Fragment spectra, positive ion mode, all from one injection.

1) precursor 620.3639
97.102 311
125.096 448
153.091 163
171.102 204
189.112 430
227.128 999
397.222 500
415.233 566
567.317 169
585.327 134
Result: Best ion formula, uncertain: C30H54NO12+. Elutes at 574 s.
Peak assignments: 97.102: C7H13+; 125.096: C8H13O+; 153.091: C9H13O2+; 171.102: C9H15O3+; 189.112: C9H17O4+; 227.128: C12H19O4+; 397.222: C21H33O7+; 567.317: C30H47O10+ (2 H2O + NH3 lost)

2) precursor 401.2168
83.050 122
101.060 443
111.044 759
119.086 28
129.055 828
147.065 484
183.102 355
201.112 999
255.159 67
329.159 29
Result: Ion formula C20H33O8+; adduct and structure open. Estimated probability 1.00. Elutes at 575 s.
Peak assignments: 83.050: C5H7O+; 101.060: C5H9O2+; 111.044: C6H7O2+; 129.055: C6H9O3+; 147.065: C6H11O4+; 183.102: C10H15O3+; 201.112: C10H17O4+

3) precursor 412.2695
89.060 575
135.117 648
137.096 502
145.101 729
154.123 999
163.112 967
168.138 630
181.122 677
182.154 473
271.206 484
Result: Ion formula C22H38NO6+; adduct and structure open. Estimated probability 1.00. Elutes at 579 s.
Peak assignments: 135.117: C10H15+; 137.096: C9H13O+; 145.101: C11H13+; 154.123: C9H16NO+; 163.112: C11H15O+; 168.138: C10H18NO+; 181.122: C11H17O2+; 182.154: C11H20NO+; 271.206: C19H27O+

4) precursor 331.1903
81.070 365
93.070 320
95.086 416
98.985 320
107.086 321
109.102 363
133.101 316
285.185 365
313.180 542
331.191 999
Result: Ion formula C20H27O4+; adduct and structure open. Estimated probability 0.99. Elutes at 580 s.
Peak assignments: 81.070: C6H9+; 93.070: C7H9+; 95.086: C7H11+; 107.086: C8H11+; 109.102: C8H13+; 133.101: C10H13+; 285.185: C19H25O2+ (CH2O2 lost); 313.180: C20H25O3+ (H2O lost); 331.191: C20H27O4+ precursor

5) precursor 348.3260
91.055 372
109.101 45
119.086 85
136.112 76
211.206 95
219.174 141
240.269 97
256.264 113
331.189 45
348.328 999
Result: Ion formula C23H42NO+; adduct and structure open. Estimated probability 0.99. Elutes at 581 s.
Peak assignments: 91.055: C7H7+; 109.101: C8H13+; 119.086: C9H11+; 136.112: C9H14N+; 211.206: C14H27O+; 219.174: C15H23O+; 240.269: C16H34N+; 256.264: C16H34NO+ (C7H8 lost); 348.328: C23H42NO+ precursor

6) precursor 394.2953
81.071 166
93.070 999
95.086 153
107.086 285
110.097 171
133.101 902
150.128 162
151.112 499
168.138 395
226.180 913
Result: Ion formula C23H40NO4+; adduct and structure open. Estimated probability 0.97. Elutes at 582 s.
Peak assignments: 81.071: C6H9+; 93.070: C7H9+; 95.086: C7H11+; 107.086: C8H11+; 110.097: C7H12N+; 133.101: C10H13+; 150.128: C10H16N+; 151.112: C10H15O+; 168.138: C10H18NO+; 226.180: C13H24NO2+

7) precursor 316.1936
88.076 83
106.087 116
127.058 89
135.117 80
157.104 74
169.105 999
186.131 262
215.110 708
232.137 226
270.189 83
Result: Ion C16H30NO3S+, likely [M+H]+ of C16H29NO3S; structure open. Estimated probability 0.93. Elutes at 584 s.
Peak assignments: 88.076: C4H10NO+; 106.087: C4H12NO2+; 127.058: C7H11S+; 135.117: C10H15+; 157.104: C9H17S+; 169.105: C10H17S+; 186.131: C10H20NS+; 215.110: C11H19O2S+; 232.137: C11H22NO2S+ (C5H8O lost); 270.189: C15H28NOS+ (CH2O2 lost)

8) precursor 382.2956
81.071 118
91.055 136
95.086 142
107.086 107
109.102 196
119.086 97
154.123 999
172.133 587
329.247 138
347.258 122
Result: Ion formula C22H40NO4+; adduct and structure open. Estimated probability 0.97. Elutes at 587 s.
Peak assignments: 81.071: C6H9+; 91.055: C7H7+; 95.086: C7H11+; 107.086: C8H11+; 109.102: C8H13+; 119.086: C9H11+; 154.123: C9H16NO+; 172.133: C9H18NO2+

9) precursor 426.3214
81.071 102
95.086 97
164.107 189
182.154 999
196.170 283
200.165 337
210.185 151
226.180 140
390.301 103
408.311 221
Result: Ion C24H44NO5+, likely [M+H]+ of C24H43NO5; structure open. Estimated probability 0.84. Elutes at 587 s.
Peak assignments: 81.071: C6H9+; 95.086: C7H11+; 164.107: C10H14NO+; 182.154: C11H20NO+; 196.170: C12H22NO+; 200.165: C11H22NO2+; 210.185: C13H24NO+; 226.180: C13H24NO2+; 390.301: C24H40NO3+ (2 H2O lost)

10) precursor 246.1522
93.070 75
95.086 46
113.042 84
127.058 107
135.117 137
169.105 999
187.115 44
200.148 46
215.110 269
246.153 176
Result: Ion formula C12H24NO2S+; adduct and structure open. Class: Carboxylic acids and derivatives. Estimated probability 1.00. Elutes at 587 s.
Peak assignments: 93.070: C7H9+; 95.086: C7H11+; 113.042: C6H9S+; 127.058: C7H11S+; 135.117: C10H15+; 169.105: C10H17S+ (C2H7NO2 lost); 187.115: C10H19OS+ (C2H5NO lost); 200.148: C11H22NS+ (CH2O2 lost); 215.110: C11H19O2S+ (CH5N lost); 246.153: C12H24NO2S+ precursor

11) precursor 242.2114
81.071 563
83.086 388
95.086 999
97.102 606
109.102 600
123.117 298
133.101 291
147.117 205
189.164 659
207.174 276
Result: Ion formula C14H28NO2+; adduct and structure open. Estimated probability 1.00. Elutes at 588 s.
Peak assignments: 81.071: C6H9+; 83.086: C6H11+; 95.086: C7H11+; 97.102: C7H13+; 109.102: C8H13+; 123.117: C9H15+; 133.101: C10H13+; 147.117: C11H15+ (C3H13NO2 lost); 189.164: C14H21+ (2 H2O + NH3 lost); 207.174: C14H23O+ (H2O + NH3 lost)

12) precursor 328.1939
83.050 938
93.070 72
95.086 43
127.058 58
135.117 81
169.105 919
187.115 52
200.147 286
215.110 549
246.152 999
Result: Ion formula C17H30NO3S+; adduct and structure open. Estimated probability 0.96. Elutes at 592 s.
Peak assignments: 83.050: C5H7O+; 93.070: C7H9+; 95.086: C7H11+; 127.058: C7H11S+; 135.117: C10H15+; 169.105: C10H17S+; 187.115: C10H19OS+; 200.147: C11H22NS+; 215.110: C11H19O2S+; 246.152: C12H24NO2S+ (C5H6O lost)

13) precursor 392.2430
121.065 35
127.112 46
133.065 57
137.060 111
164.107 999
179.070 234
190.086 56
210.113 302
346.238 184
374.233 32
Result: Ion C22H34NO5+, likely [M+H]+ of C22H33NO5; structure open. Estimated probability 0.88. Elutes at 592 s.
Peak assignments: 127.112: C8H15O+; 133.065: C9H9O+; 137.060: C8H9O2+; 164.107: C10H14NO+; 179.070: C10H11O3+; 190.086: C11H12NO2+; 210.113: C11H16NO3+; 346.238: C21H32NO3+ (CH2O2 lost)

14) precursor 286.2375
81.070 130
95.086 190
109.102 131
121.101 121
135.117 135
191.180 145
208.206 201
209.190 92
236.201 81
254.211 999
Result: Ion C16H32NO3+, likely [M+H]+ of C16H31NO3; structure open. Estimated probability 0.99. Elutes at 595 s.
Peak assignments: 81.070: C6H9+; 95.086: C7H11+; 109.102: C8H13+; 121.101: C9H13+; 135.117: C10H15+; 191.180: C14H23+ (C2H9NO3 lost); 208.206: C14H26N+ (C2H6O3 lost); 209.190: C14H25O+ (C2H7NO2 lost); 236.201: C15H26NO+ (CH6O2 lost); 254.211: C15H28NO2+ (CH4O lost)

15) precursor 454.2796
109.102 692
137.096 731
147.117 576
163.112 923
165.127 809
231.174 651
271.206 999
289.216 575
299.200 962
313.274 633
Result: Ion C24H40NO7+, likely [M+NH4]+ of C24H36O7; structure open. Estimated probability 0.99. Elutes at 603 s.
Peak assignments: 109.102: C8H13+; 137.096: C9H13O+; 147.117: C11H15+; 163.112: C11H15O+; 165.127: C11H17O+; 231.174: C16H23O+; 271.206: C19H27O+; 289.216: C19H29O2+; 313.274: C19H37O3+

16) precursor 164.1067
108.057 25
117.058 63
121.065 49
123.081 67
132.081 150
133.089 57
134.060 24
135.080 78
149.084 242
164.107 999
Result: Ion formula C10H14NO+; adduct and structure open. Estimated probability 0.99. Elutes at 606 s.
Peak assignments: 108.057: C7H8O+•; 117.058: C8H7N+•; 121.065: C8H9O+ (C2H5N lost); 123.081: C8H11O+ (C2H3N lost); 132.081: C9H10N+ (CH4O lost); 134.060: C8H8NO+ (C2H6 lost); 135.080: C9H11O+ (CH3N lost); 149.084: C9H11NO+•; 164.107: C10H14NO+ precursor

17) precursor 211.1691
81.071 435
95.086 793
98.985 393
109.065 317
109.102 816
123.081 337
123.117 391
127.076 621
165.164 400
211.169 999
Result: Ion C13H23O2+, likely [M+H]+ of C13H22O2; structure open. Estimated probability 0.98. Elutes at 606 s.
Peak assignments: 81.071: C6H9+; 95.086: C7H11+; 109.065: C7H9O+; 109.102: C8H13+; 123.081: C8H11O+ (C5H12O lost); 123.117: C9H15+ (C4H8O2 lost); 127.076: C7H11O2+ (C6H12 lost); 165.164: C12H21+ (CH2O2 lost); 211.169: C13H23O2+ precursor

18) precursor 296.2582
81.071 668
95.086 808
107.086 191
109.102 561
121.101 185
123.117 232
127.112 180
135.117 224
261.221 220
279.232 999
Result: Ion formula C18H34NO2+; adduct and structure open. Estimated probability 1.00. Elutes at 607 s.
Peak assignments: 81.071: C6H9+; 95.086: C7H11+; 107.086: C8H11+; 109.102: C8H13+; 121.101: C9H13+; 123.117: C9H15+; 127.112: C8H15O+; 135.117: C10H15+; 261.221: C18H29O+ (H2O + NH3 lost); 279.232: C18H31O2+ (NH3 lost)

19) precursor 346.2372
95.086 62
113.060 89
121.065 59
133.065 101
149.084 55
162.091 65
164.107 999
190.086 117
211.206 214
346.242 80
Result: Level 4: C21H32NO3+. Elutes at 610 s.
Peak assignments: 95.086: C7H11+; 113.060: C6H9O2+; 121.065: C8H9O+; 133.065: C9H9O+; 162.091: C10H12NO+; 164.107: C10H14NO+; 190.086: C11H12NO2+; 211.206: C14H27O+; 346.242: C21H32NO3+ precursor

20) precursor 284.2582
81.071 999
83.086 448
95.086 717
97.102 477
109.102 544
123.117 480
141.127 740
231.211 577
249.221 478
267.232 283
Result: Ion formula C17H34NO2+; adduct and structure open. Estimated probability 1.00. Elutes at 612 s.
Peak assignments: 81.071: C6H9+; 83.086: C6H11+; 95.086: C7H11+; 97.102: C7H13+; 109.102: C8H13+; 123.117: C9H15+; 141.127: C9H17O+; 231.211: C17H27+ (2 H2O + NH3 lost); 249.221: C17H29O+ (H2O + NH3 lost); 267.232: C17H31O2+ (NH3 lost)

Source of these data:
Source given for the study: environmental samples
Acquired on: Q Exactive
Preparation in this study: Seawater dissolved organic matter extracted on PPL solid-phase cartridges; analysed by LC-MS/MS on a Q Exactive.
Run details: setting: coastal survey (MBHUI); material: seawater dissolved organic matter (PPL extract); extract: PPL solid phase extraction
Project: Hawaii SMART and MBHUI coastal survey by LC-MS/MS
